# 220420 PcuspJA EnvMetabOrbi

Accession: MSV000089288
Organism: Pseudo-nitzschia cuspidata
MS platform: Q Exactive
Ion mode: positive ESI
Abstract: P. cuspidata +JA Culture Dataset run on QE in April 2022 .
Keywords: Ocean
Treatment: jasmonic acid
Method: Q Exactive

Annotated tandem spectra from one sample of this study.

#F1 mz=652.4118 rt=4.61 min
strong (>30%): 133.086 89.060 [C4H9O2+]
medium (5-30%): 177.112 [C8H17O4+] 87.044 [C4H7O2+]
weak (<5%): 635.384 425.281 284.087 221.139 [C10H21O5+] 187.145 176.908 175.096 [C8H15O4+] 169.097 131.071 [C6H11O3+] 117.091 [C6H13O2+] 86.097 78.976
Call: Tentative: HO-PEG14-OH (C28H58O15, [M+NH4]+), OCCOCCOCCOCCOCCOCCOCCOCCOCCOCCOCCOCCOCCOCCO, or a close isomer.

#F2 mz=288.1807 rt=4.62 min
strong (>30%): 253.144 [C14H21O4+ loss of H2O + NH3] 235.133 [C14H19O3+ loss of 2 H2O + NH3] 169.122 [C10H17O2+] 113.060 [C6H9O2+]
medium (5-30%): 271.155 [C14H23O5+ loss of NH3] 253.108 217.123 [C14H17O2+ loss of H9NO3] 207.138 [C13H19O2+ loss of CH7NO3] 189.128 [C13H17O+ loss of CH9NO4] 151.112 [C10H15O+] 123.117 [C9H15+] 123.081 111.080 [C7H11O+] 109.101 [C8H13+] 103.039 [C4H7O3+] 99.044 [C5H7O2+] 97.065 [C6H9O+] 95.086 [C7H11+]
weak (<5%): 271.118 225.113 207.104 195.102 193.123 179.107 [C11H15O2+] 175.112 155.070 [C8H11O3+] 147.117 139.076 137.096 133.101 125.060 [C7H9O2+] 121.101 115.075 [C6H11O2+] 109.065 107.086 [C8H11+] 85.065
Call: Ion formula C14H26NO5+; adduct and structure open.

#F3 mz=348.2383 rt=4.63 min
strong (>30%): 330.117 316.191 312.105 169.086 [C9H13O3+] 133.086 123.080 115.075 [C6H11O2+] 113.060 [C6H9O2+] 111.080 [C7H11O+] 97.065 [C6H9O+] 89.060 [C4H9O2+]
medium (5-30%): 295.153 285.168 284.110 267.158 249.148 [C15H21O3+ loss of C2H13NO3] 209.118 177.112 [C8H17O4+] 167.071 [C9H11O3+] 155.108 153.091 [C9H13O2+] 151.075 [C9H11O2+] 141.091 [C8H13O2+] 139.076 [C8H11O2+] 137.097 127.076 [C7H11O2+] 125.096 [C8H13O+] 121.101 109.101 [C8H13+] 109.065 [C7H9O+] 102.067 101.060 [C5H9O2+] 99.081 [C6H11O+] 95.086 [C7H11+] 93.070 [C7H9+] 80.055
Call: C17H34NO6+; most likely C17H30O6 as [M+NH4]+. No structure assigned.

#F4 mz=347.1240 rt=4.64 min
strong (>30%): 347.123 [precursor] 329.113 [C17H17N2O5+ loss of H2O] 311.103 [C17H15N2O4+ loss of 2 H2O]
medium (5-30%): 301.117 283.108 [C16H15N2O3+ loss of CH2O2 + H2O] 273.087 [C14H13N2O4+ loss of C3H6O2] 269.092 [C15H13N2O3+ loss of C2H6O3] 255.077 [C14H11N2O3+ loss of C3H8O3] 123.080 115.076 [C6H11O2+] 97.065 [C6H9O+]
weak (<5%): 329.176 319.130 293.092 [C17H13N2O3+ loss of 3 H2O] 287.104 [C15H15N2O4+ loss of C2H4O2] 265.097 257.128 255.114 241.097 231.077 227.082 155.107 141.091 139.075 137.096 125.096 121.101 119.086 113.060 111.080 109.101 107.086 101.060 99.044 93.070 91.054
Call: C17H19N2O6+; most likely C17H18N2O6 as [M+H]+. No structure assigned.
Possible structures for C17H18N2O6 [M+H]+ (probability): O=Cc1cc(CCC(=O)O)c(Cc2[nH]c(C=O)cc2CCC(=O)O)[nH]1: 0.20; none of these: 0.80

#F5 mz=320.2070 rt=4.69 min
strong (>30%): 113.060 [C6H9O2+]
medium (5-30%): 235.133 [C14H19O3+ loss of CH11NO3] 139.112 [C9H15O+] 139.076 [C8H11O2+] 127.076 [C7H11O2+] 125.096 [C8H13O+] 123.081 115.076 [C6H11O2+] 111.081 [C7H11O+] 109.065 [C7H9O+] 107.086 [C8H11+] 101.060 [C5H9O2+] 99.081 [C6H11O+] 99.044 [C5H7O2+] 97.065 [C6H9O+] 95.086 [C7H11+]
weak (<5%): 285.171 267.160 225.149 193.123 185.117 [C10H17O3+] 167.107 [C10H15O2+] 163.112 153.091 149.097 147.117 141.091 137.096 131.071 121.101 119.086 109.101 [C8H13+] 93.070 85.065 [C5H9O+] 83.049 81.070
Call: Ion formula C15H30NO6+; adduct and structure open.

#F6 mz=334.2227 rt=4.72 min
strong (>30%): 281.175 [C16H25O4+ loss of 2 H2O + NH3] 263.164 [C16H23O3+ loss of H9NO3] 215.128 [C11H19O4+] 197.118 171.102 [C9H15O3+] 169.086 [C9H13O3+] 153.091 [C9H13O2+] 141.091 [C8H13O2+] 139.075 [C8H11O2+] 137.096 131.071 [C6H11O3+] 123.081 115.076 [C6H11O2+] 113.060 [C6H9O2+] 111.081 [C7H11O+] 109.101 [C8H13+] 109.065 [C7H9O+] 101.060 [C5H9O2+] 99.081 [C6H11O+] 99.044 [C5H7O2+] 97.065 [C6H9O+] 95.086 [C7H11+] 93.070 [C7H9+]
medium (5-30%): 245.154 [C16H21O2+ loss of H11NO4] 195.138 179.107 [C11H15O2+] 173.117 [C9H17O3+] 157.086 [C8H13O3+] 155.106 [C9H15O2+] 151.076 [C9H11O2+] 139.112 [C9H15O+] 135.081 [C9H11O+] 121.102 119.086 [C9H11+] 107.086 [C8H11+] 85.065 [C5H9O+]
Call: Ion formula probably C16H32NO6+.

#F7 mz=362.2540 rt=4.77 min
strong (>30%): 281.175 [C16H25O4+ loss of C2H11NO2] 263.164 [C16H23O3+ loss of C2H13NO3] 195.101 [C11H15O3+] 183.102 [C10H15O3+] 171.102 [C9H15O3+] 169.086 [C9H13O3+] 155.107 [C9H15O2+] 153.091 [C9H13O2+] 139.075 [C8H11O2+] 137.096 131.071 [C6H11O3+] 123.080 121.101 115.075 [C6H11O2+] 113.060 [C6H9O2+] 111.081 [C7H11O+] 109.101 [C8H13+] 109.065 [C7H9O+] 101.060 [C5H9O2+] 99.044 [C5H7O2+] 97.065 [C6H9O+] 95.085 [C7H11+] 93.070 [C7H9+] 89.060 [C4H9O2+]
medium (5-30%): 309.134 263.128 169.122 [C10H17O2+] 151.076 [C9H11O2+] 141.091 [C8H13O2+] 141.055 [C7H9O3+] 135.080 [C9H11O+] 133.101 125.096 [C8H13O+] 125.060 [C7H9O2+] 107.086 [C8H11+] 95.049 [C6H7O+]
Call: C18H36NO6+; most likely C18H32O6 as [M+NH4]+. No structure assigned.

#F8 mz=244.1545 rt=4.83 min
strong (>30%): 167.107 [C10H15O2+ loss of C2H7NO2] 149.096 [C10H13O+ loss of C2H9NO3] 123.080 121.101
medium (5-30%): 209.117 [C12H17O3+ loss of H2O + NH3] 191.107 [C12H15O2+ loss of 2 H2O + NH3] 185.117 [C10H17O3+ loss of C2H5NO] 181.122 [C11H17O2+ loss of CH5NO2] 169.086 [C9H13O3+ loss of C3H9NO] 163.112 [C11H15O+ loss of CH7NO3] 153.127 [C10H17O+ loss of C2H5NO3] 139.112 [C9H15O+] 135.117 [C10H15+] 135.081 [C9H11O+] 125.096 [C8H13O+] 113.060 [C6H9O2+] 111.080 [C7H11O+] 109.065 [C7H9O+] 107.086 [C8H11+] 95.086 [C7H11+] 93.070 [C7H9+]
weak (<5%): 244.154 [precursor] 227.128 [C12H19O4+ loss of NH3] 199.133 170.089 145.101 137.096 131.086 [C10H11+] 125.060 111.117 105.070 99.044 97.065 [C6H9O+] 91.054 81.070 79.054
Call: Ion formula C12H22NO4+; adduct and structure open.

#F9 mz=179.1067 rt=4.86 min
strong (>30%): 179.107 [precursor] 133.101
medium (5-30%): 161.096 [C11H13O+ loss of H2O] 151.112 [C10H15O+ loss of CO] 137.096 121.101 121.065 [C8H9O+ loss of C3H6O] 119.086 [C9H11+ loss of C2H4O2] 109.101 [C8H13+ loss of C3H2O2] 107.086 [C8H11+ loss of C3H4O2] 105.070 [C8H9+ loss of C3H6O2] 95.086 [C7H11+ loss of C4H4O2] 93.070 [C7H9+ loss of C4H6O2] 91.054 [C7H7+ loss of C4H8O2]
weak (<5%): 161.133 161.060 151.076 [C9H11O2+ loss of C2H4] 146.074 143.086 [C11H11+ loss of 2 H2O] 137.132 137.060 [C8H9O2+ loss of C3H6] 135.117 [C10H15+ loss of CO2] 135.081 [C9H11O+ loss of C2H4O] 133.065 [C9H9O+ loss of C2H6O] 131.085 128.062 123.117 [C9H15+ loss of C2O2] 123.081 123.044 [C7H7O2+ loss of C4H8] 119.049 [C8H7O+ loss of C3H8O] 109.065 [C7H9O+ loss of C4H6O] 97.065 95.049 [C6H7O+ loss of C5H8O] 83.049 81.070 [C6H9+ loss of C5H6O2] 79.054 [C6H7+]
Call: Ion formula C11H15O2+; adduct and structure open.

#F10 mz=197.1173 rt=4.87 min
strong (>30%): 197.117 [precursor] 179.107 [C11H15O2+ loss of H2O] 135.117 [C10H15+ loss of CH2O3] 133.101 107.086 [C8H11+ loss of C3H6O3]
medium (5-30%): 161.096 [C11H13O+ loss of 2 H2O] 105.070 [C8H9+ loss of C3H8O3] 93.070 [C7H9+]
weak (<5%): 151.112 [C10H15O+ loss of CH2O2] 139.075 137.096 137.060 [C8H9O2+ loss of C3H8O] 123.117 [C9H15+ loss of C2H2O3] 123.080 123.044 [C7H7O2+ loss of C4H10O] 121.065 [C8H9O+ loss of C3H8O2] 119.086 [C9H11+ loss of C2H6O3] 109.101 [C8H13+ loss of C3H4O3] 109.065 [C7H9O+ loss of C4H8O2] 95.086 [C7H11+] 95.049 [C6H7O+] 91.054 [C7H7+] 81.070 [C6H9+] 79.054 [C6H7+]
Call: Loliolide, C11H16O3, [M+H]+, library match (level 2). SMILES CC1(C)CC(O)CC2(C)OC(=O)C=C12. Compound class: Benzofurans.

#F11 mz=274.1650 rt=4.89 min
strong (>30%): 257.139 [C13H21O5+ loss of NH3] 239.128 [C13H19O4+ loss of H2O + NH3] 221.117 [C13H17O3+ loss of 2 H2O + NH3] 211.133 [C12H19O3+ loss of CH5NO2] 193.122 [C12H17O2+ loss of CH7NO3] 113.060 [C6H9O2+] 111.081 [C7H11O+] 111.044 [C6H7O2+] 101.060 [C5H9O2+]
medium (5-30%): 274.165 [precursor] 203.107 [C13H15O2+ loss of H9NO3] 183.138 [C11H19O2+ loss of C2H5NO3] 183.102 [C10H15O3+ loss of C3H9NO2] 175.112 [C12H15O+ loss of CH9NO4] 169.122 [C10H17O2+] 165.128 [C11H17O+] 151.112 [C10H15O+] 147.117 [C11H15+] 123.117 [C9H15+] 109.065 [C7H9O+]
weak (<5%): 214.180 181.086 179.107 165.091 159.117 137.096 135.080 133.101 129.055 125.096 123.080 121.101 119.086 109.101 107.086 95.086
Call: Ion formula C13H24NO5+; adduct and structure open.

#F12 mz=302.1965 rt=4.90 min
strong (>30%): 229.183 207.138 [C13H19O2+ loss of C2H9NO3] 161.133 [C12H17+] 139.075 [C8H11O2+] 133.101 123.080 113.060 [C6H9O2+] 111.081 [C7H11O+] 101.060 [C5H9O2+] 97.065 [C6H9O+]
medium (5-30%): 267.160 [C15H23O4+ loss of H2O + NH3] 267.124 249.149 [C15H21O3+ loss of 2 H2O + NH3] 231.138 [C15H19O2+ loss of H9NO3] 221.154 [C14H21O2+ loss of CH7NO3] 214.159 209.117 [C12H17O3+ loss of C3H11NO2] 203.144 [C14H19O+ loss of CH9NO4] 189.127 [C13H17O+] 179.143 [C12H19O+] 169.086 [C9H13O3+] 153.091 [C9H13O2+] 149.096 [C10H13O+] 147.117 [C11H15+] 137.096 127.076 [C7H11O2+] 125.096 [C8H13O+] 121.101 119.085 [C9H11+] 115.075 [C6H11O2+] 109.065 [C7H9O+] 107.086 [C8H11+] 99.080 [C6H11O+] 99.044 [C5H7O2+] 95.086 [C7H11+] 93.070 [C7H9+]
Call: C15H28NO5+; most likely C15H24O5 as [M+NH4]+. No structure assigned.
